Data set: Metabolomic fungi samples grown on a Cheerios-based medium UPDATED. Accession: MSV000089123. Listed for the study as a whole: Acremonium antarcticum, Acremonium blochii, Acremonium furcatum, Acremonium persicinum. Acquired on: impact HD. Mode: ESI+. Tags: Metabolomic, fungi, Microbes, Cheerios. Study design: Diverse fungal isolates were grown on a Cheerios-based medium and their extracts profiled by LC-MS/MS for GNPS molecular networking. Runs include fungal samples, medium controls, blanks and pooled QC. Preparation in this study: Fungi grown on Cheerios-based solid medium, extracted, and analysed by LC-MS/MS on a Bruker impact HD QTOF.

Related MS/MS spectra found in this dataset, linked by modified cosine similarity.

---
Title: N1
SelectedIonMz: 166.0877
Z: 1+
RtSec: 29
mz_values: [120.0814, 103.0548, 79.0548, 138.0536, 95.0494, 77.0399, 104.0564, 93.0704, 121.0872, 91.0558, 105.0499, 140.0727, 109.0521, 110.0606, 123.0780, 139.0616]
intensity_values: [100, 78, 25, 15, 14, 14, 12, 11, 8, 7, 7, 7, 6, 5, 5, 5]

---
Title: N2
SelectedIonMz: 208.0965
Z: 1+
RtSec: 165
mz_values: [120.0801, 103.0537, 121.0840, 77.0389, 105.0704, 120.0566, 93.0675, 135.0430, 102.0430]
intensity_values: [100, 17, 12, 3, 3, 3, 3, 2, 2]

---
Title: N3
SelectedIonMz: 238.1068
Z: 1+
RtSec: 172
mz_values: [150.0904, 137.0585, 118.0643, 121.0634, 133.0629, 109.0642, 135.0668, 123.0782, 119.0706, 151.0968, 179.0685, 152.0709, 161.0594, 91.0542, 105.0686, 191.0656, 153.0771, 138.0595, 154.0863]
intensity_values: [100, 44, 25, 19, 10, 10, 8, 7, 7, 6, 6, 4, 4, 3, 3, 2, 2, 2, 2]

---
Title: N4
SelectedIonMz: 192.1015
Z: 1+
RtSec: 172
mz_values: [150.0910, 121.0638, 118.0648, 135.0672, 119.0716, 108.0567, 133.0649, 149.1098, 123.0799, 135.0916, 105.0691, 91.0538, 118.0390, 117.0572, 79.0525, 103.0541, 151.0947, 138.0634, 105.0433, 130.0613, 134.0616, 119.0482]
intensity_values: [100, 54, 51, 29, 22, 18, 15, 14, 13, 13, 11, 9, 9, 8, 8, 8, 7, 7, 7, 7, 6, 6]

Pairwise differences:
N1 to N2: +42.0089, +C2H2O
N2 to N3: +30.0103, +CH2O
N4 to N3: +46.0053, +CH2O2

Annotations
N2: N-acetylphenylalanine, C11H13NO3, [M+H]+, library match (level 2). SMILES CC(=O)NC(Cc1ccccc1)C(=O)O. (Carboxylic acids and derivatives)
N1: C9H11NO2, [M+H]+: Phenylalanine or an isomer (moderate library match). NC(Cc1ccccc1)C(=O)O. (Organic acids and derivatives / Carboxylic acids and derivatives)
N3: C12H16NO4+; most likely C12H15NO4 as [M+H]+. No structure assigned. Class: Carboxylic acids and derivatives.
N4: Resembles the [M+H]+ spectrum of N-Acetyl-O-methyltyrosine (COc1ccc(CC(NC(C)=O)C(=O)O)cc1, m/z 238.1074); the precursor differs by -CH2O2. Ion C11H14NO2+, neutral C11H13NO2. The formula is firmer than the structure.
